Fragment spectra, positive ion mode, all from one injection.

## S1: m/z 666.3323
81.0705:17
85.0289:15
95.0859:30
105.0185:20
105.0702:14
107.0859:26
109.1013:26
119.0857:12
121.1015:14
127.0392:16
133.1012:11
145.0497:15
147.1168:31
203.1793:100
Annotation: Ion C30H52NO15+, likely [M+NH4]+ of C30H48O15; structure open. Confidence 0.99. Eluted at 315 s.
Assigned peaks: 81.0705 = C6H9+ | 85.0289 = C4H5O2+ | 95.0859 = C7H11+ | 105.0185 = C3H5O4+ | 105.0702 = C8H9+ | 107.0859 = C8H11+ | 109.1013 = C8H13+ | 119.0857 = C9H11+ | 121.1015 = C9H13+ | 127.0392 = C6H7O3+ | 133.1012 = C10H13+ | 145.0497 = C6H9O4+ | 147.1168 = C11H15+ | 203.1793 = C15H23+

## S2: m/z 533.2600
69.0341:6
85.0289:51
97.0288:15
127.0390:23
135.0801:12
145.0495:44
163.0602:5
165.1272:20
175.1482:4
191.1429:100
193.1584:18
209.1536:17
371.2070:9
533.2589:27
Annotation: Composition C25H41O12+; not identified further. Confidence 0.98. Eluted at 322 s.
Assigned peaks: 69.0341 = C4H5O+ | 85.0289 = C4H5O2+ | 97.0288 = C5H5O2+ | 127.0390 = C6H7O3+ | 135.0801 = C9H11O+ | 145.0495 = C6H9O4+ | 163.0602 = C6H11O5+ | 165.1272 = C11H17O+ | 175.1482 = C13H19+ | 191.1429 = C13H19O+ | 193.1584 = C13H21O+ | 209.1536 = C13H21O2+ | 371.2070 = C19H31O7+ | 533.2589 = C25H41O12+ precursor

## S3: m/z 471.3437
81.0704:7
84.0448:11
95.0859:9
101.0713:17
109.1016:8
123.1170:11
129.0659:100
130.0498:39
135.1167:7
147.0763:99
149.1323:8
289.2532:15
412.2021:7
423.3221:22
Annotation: Ion C25H47N2O6+, likely [M+H]+ of C25H46N2O6; structure open. Class: Carboxylic acids and derivatives. Confidence 0.90. Eluted at 325 s.
Assigned peaks: 81.0704 = C6H9+ | 84.0448 = C4H6NO+ | 95.0859 = C7H11+ | 101.0713 = C4H9N2O+ | 109.1016 = C8H13+ | 123.1170 = C9H15+ | 129.0659 = C5H9N2O2+ | 130.0498 = C5H8NO3+ | 135.1167 = C10H15+ | 147.0763 = C5H11N2O3+ | 149.1323 = C11H17+ | 289.2532 = C20H33O+ | 423.3221 = C24H43N2O4+

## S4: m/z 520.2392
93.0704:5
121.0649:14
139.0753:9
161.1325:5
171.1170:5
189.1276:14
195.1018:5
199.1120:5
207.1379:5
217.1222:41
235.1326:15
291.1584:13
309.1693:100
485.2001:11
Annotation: Ion C23H38NO12+, likely [M+NH4]+ of C23H34O12; structure open. Confidence 0.92. Eluted at 334 s.
Assigned peaks: 93.0704 = C7H9+ | 121.0649 = C8H9O+ | 139.0753 = C8H11O2+ | 161.1325 = C12H17+ | 171.1170 = C13H15+ | 189.1276 = C13H17O+ | 195.1018 = C11H15O3+ | 199.1120 = C14H15O+ | 207.1379 = C13H19O2+ | 217.1222 = C14H17O2+ | 235.1326 = C14H19O3+ | 291.1584 = C17H23O4+ | 309.1693 = C17H25O5+ | 485.2001 = C23H33O11+

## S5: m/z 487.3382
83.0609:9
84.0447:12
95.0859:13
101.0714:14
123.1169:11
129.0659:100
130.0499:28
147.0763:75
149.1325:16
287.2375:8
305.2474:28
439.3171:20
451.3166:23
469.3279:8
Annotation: Ion C25H47N2O7+, likely [M+H]+ of C25H46N2O7; structure open. Class: Carboxylic acids and derivatives. Confidence 0.97. Eluted at 334 s.
Assigned peaks: 83.0609 = C4H7N2+ | 84.0447 = C4H6NO+ | 95.0859 = C7H11+ | 101.0714 = C4H9N2O+ | 123.1169 = C9H15+ | 129.0659 = C5H9N2O2+ | 130.0499 = C5H8NO3+ | 147.0763 = C5H11N2O3+ | 149.1325 = C11H17+ | 305.2474 = C20H33O2+ | 439.3171 = C24H43N2O5+ | 451.3166 = C25H43N2O5+ | 469.3279 = C25H45N2O6+

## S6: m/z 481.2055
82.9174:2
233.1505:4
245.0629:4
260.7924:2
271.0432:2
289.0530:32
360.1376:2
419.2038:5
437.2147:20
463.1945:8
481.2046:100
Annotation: Ion C22H34NaO10+, likely [M+Na]+ of C22H34O10; structure open. Confidence 0.98. Eluted at 349 s.
Chance of each structure for C22H34O10 [M+Na]+: CC1=CC(O)CC(C)(C)C1C=CC(C)OC1OC(COC(=O)CC(=O)O)C(O)C(O)C1O (in silico): 0.10 | CC1=C(C=CC(C)O)C(C)(C)CC(OC2OC(COC(=O)CC(=O)O)C(O)C(O)C2O)C1 (in silico): 0.04 | none of these: 0.86
Assigned peaks: 233.1505 = C13H22NaO2+ | 245.0629 = C8H14NaO7+ | 271.0432 = C9H12NaO8+ | 289.0530 = C9H14NaO9+ | 419.2038 = C21H32NaO7+ | 437.2147 = C21H34NaO8+ | 463.1945 = C22H32NaO9+ | 481.2046 = C22H34NaO10+ precursor

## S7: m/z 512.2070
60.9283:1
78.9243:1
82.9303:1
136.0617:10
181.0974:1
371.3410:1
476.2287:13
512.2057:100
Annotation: Not annotated. Eluted at 356 s.

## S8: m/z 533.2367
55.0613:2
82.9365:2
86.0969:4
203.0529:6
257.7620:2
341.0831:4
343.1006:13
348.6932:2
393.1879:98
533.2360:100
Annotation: Not annotated. Eluted at 373 s.

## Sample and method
Sample origin: Brassica oleracea
Instrument: Orbitrap Fusion
Study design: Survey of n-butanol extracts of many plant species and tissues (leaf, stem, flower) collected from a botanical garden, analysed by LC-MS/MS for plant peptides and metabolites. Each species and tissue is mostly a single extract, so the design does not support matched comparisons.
Material: leaf
Setting: botanical garden, adult live plants
Study: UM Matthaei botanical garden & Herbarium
